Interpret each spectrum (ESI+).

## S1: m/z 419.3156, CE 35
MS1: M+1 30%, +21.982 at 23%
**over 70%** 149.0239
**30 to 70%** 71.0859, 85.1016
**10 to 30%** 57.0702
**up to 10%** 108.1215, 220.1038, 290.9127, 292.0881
Ion C26H43O4+; neutral C26H42O4, RDBE 6; structure open. Elutes at 736 s.
Peaks:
  m/z 57.0702 C4H9+
  m/z 71.0859 C5H11+
  m/z 85.1016 C6H13+
  m/z 149.0239 C8H5O3+

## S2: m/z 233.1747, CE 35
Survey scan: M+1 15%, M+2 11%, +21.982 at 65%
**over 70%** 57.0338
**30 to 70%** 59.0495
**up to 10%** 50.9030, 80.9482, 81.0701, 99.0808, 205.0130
The ion is C12H25O4+. Elutes at 736 s.
Possible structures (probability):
  C=CCOCC(C)OCC(C)OCC(C)O as [M+H]+, p=0.05
  Tetrapropylene glycol, CC(O)COC(C)COC(C)COC(C)CO as [M+H-H2O]+, p=0.05
  other, p=0.90
Peaks:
  m/z 57.0338 C3H5O+
  m/z 59.0495 C3H7O+
  m/z 81.0701 C6H9+
  m/z 99.0808 C6H11O+

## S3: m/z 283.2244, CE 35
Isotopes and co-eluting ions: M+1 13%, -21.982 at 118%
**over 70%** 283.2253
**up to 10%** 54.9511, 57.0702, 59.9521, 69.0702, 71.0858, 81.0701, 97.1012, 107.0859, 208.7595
Likely formula C15H32O3 ([M+Na]+, ion C15H32NaO3+). Another ion of the same compound would help confirm this. Elutes at 737 s.
Peaks:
  m/z 57.0702 C4H9+
  m/z 69.0702 C5H9+
  m/z 71.0858 C5H11+
  m/z 81.0701 C6H9+
  m/z 97.1012 C7H13+
  m/z 107.0859 C8H11+
  m/z 283.2253 C15H32NaO3+ (precursor)

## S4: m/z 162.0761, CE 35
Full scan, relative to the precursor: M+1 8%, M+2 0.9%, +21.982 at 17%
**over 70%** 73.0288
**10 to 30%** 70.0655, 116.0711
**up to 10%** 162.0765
The ion is C6H12NO4+. Elutes at 737 s.
Peaks:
  m/z 70.0655 C4H8N+
  m/z 73.0288 C3H5O2+
  m/z 116.0711 C5H10NO2+
  m/z 162.0765 C6H12NO4+ (precursor)

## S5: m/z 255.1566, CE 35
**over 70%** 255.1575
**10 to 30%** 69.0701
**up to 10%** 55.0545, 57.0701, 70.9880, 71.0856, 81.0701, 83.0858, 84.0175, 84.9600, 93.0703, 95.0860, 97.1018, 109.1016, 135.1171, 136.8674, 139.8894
The ion is C12H24NaO4+. Another ion of the same compound would help confirm this. Elutes at 738 s.
Peaks:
  m/z 55.0545 C4H7+
  m/z 57.0701 C4H9+
  m/z 69.0701 C5H9+
  m/z 71.0856 C5H11+
  m/z 81.0701 C6H9+
  m/z 83.0858 C6H11+
  m/z 93.0703 C7H9+
  m/z 95.0860 C7H11+
  m/z 97.1018 C7H13+
  m/z 109.1016 C8H13+
  m/z 135.1171 C10H15+
  m/z 255.1575 C12H24NaO4+ (precursor)

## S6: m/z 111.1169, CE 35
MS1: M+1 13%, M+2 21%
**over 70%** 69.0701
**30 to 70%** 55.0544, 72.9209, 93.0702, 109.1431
The ion is C8H15+. Elutes at 738 s.
Peaks:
  m/z 55.0544 C4H7+
  m/z 69.0701 C5H9+

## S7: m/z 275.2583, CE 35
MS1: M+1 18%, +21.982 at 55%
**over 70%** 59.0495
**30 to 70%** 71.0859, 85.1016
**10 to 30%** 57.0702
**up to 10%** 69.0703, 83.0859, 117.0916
Likely formula C16H34O3 ([M+H]+, ion C16H35O3+). Elutes at 739 s.
Possible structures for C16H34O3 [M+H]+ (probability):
  1-(1-decoxypropan-2-yloxy)propan-2-ol, CCCCCCCCCCOCC(C)OCC(C)O, p=0.11
  CC(C)CCCC(C)CCOCC(C)OCC(C)O (in silico), p=0.08
  other, p=0.81
Peaks:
  m/z 57.0702 C4H9+
  m/z 59.0495 C3H7O+
  m/z 69.0703 C5H9+
  m/z 71.0859 C5H11+
  m/z 85.1016 C6H13+
  m/z 117.0916 C6H13O2+

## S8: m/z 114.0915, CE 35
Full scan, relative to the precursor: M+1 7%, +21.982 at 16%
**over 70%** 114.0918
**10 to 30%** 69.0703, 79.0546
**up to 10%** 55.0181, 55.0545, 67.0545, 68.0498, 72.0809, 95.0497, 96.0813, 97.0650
The ion is C6H12NO+. Elutes at 739 s.
Peaks:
  m/z 55.0181 C3H3O+
  m/z 55.0545 C4H7+
  m/z 67.0545 C5H7+
  m/z 68.0498 C4H6N+
  m/z 69.0703 C5H9+
  m/z 72.0809 C4H10N+
  m/z 79.0546 C6H7+
  m/z 96.0813 C6H10N+
  m/z 97.0650 C6H9O+
  m/z 114.0918 C6H12NO+ (precursor)

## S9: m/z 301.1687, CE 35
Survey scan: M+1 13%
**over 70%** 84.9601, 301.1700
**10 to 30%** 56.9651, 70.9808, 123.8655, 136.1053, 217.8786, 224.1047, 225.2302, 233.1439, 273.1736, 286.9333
Unassigned. Elutes at 740 s.

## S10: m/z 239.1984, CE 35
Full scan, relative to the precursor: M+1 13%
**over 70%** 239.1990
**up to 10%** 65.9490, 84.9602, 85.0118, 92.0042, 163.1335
Unassigned. Elutes at 741 s.

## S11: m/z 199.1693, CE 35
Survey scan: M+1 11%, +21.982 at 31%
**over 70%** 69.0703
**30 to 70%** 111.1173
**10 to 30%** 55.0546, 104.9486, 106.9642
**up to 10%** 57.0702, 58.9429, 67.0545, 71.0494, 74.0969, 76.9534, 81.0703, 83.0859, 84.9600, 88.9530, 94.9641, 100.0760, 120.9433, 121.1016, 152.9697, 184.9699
The ion is C12H23O2+. Elutes at 741 s.
Peaks:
  m/z 55.0546 C4H7+
  m/z 69.0703 C5H9+
  m/z 83.0859 C6H11+
  m/z 111.1173 C8H15+

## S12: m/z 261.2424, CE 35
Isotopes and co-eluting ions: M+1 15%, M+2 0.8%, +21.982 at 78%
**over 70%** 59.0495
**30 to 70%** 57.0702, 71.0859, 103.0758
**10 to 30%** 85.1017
Likely formula C15H32O3 ([M+H]+, ion C15H33O3+). Class: Organooxygen compounds. Elutes at 741 s.
Possible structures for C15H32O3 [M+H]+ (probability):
  1-[2-(2-methoxyethoxy)ethoxy]decane, CCCCCCCCCCOCCOCCOC, p=0.45
  other, p=0.55
Peaks:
  m/z 57.0702 C4H9+
  m/z 59.0495 C3H7O+
  m/z 71.0859 C5H11+
  m/z 85.1017 C6H13+
  m/z 103.0758 C5H11O2+

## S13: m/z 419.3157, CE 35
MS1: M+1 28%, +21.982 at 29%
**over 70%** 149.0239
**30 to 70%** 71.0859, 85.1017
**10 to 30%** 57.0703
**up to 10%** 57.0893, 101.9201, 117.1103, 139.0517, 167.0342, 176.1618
Formula C26H42O4 ([M+H]+), rings plus double bonds: 6. No structure assigned. Elutes at 742 s.
Peaks:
  m/z 57.0703 C4H9+
  m/z 71.0859 C5H11+
  m/z 85.1017 C6H13+
  m/z 149.0239 C8H5O3+
  m/z 167.0342 C8H7O4+

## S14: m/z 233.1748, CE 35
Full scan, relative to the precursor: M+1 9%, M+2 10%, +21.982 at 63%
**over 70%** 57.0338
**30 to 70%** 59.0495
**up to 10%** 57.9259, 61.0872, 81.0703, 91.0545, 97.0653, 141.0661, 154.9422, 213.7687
The ion is C12H25O4+. Elutes at 742 s.
Possible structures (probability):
  C=CCOCC(C)OCC(C)OCC(C)O as [M+H]+, p=0.05
  Tetrapropylene glycol, CC(O)COC(C)COC(C)COC(C)CO as [M+H-H2O]+, p=0.05
  other, p=0.90
Peaks:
  m/z 57.0338 C3H5O+
  m/z 59.0495 C3H7O+
  m/z 91.0545 C7H7+
  m/z 97.0653 C6H9O+

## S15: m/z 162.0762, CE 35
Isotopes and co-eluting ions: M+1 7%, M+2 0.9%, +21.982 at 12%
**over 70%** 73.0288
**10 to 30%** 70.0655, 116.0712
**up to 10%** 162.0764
The ion is C6H12NO4+. Elutes at 742 s.
Peaks:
  m/z 70.0655 C4H8N+
  m/z 73.0288 C3H5O2+
  m/z 116.0712 C5H10NO2+
  m/z 162.0764 C6H12NO4+ (precursor)

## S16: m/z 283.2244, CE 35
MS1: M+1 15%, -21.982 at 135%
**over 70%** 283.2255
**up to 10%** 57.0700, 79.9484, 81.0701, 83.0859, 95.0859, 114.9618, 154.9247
Likely formula C15H32O3 ([M+Na]+, ion C15H32NaO3+). Class: Organooxygen compounds. Another ion of the same compound would help confirm this. Elutes at 743 s.
Peaks:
  m/z 57.0700 C4H9+
  m/z 81.0701 C6H9+
  m/z 83.0859 C6H11+
  m/z 95.0859 C7H11+
  m/z 283.2255 C15H32NaO3+ (precursor)

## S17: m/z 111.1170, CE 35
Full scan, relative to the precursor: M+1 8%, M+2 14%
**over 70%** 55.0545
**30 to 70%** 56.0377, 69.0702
The ion is C8H15+. Elutes at 743 s.
Peaks:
  m/z 55.0545 C4H7+
  m/z 69.0702 C5H9+

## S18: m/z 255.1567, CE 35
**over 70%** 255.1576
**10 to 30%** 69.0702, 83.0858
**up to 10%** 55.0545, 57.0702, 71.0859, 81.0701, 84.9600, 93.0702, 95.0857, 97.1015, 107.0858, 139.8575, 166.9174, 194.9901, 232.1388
The ion is C12H24NaO4+. Another ion of the same compound would help confirm this. Elutes at 744 s.
Peaks:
  m/z 55.0545 C4H7+
  m/z 57.0702 C4H9+
  m/z 69.0702 C5H9+
  m/z 71.0859 C5H11+
  m/z 81.0701 C6H9+
  m/z 83.0858 C6H11+
  m/z 93.0702 C7H9+
  m/z 95.0857 C7H11+
  m/z 97.1015 C7H13+
  m/z 107.0858 C8H11+
  m/z 255.1576 C12H24NaO4+ (precursor)

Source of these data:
Source: Vibrio cholerae
MS platform: Thermo Fusion Orbitrap
Method: rp pos
Material: bacterial cells
Strain: N16961 background
This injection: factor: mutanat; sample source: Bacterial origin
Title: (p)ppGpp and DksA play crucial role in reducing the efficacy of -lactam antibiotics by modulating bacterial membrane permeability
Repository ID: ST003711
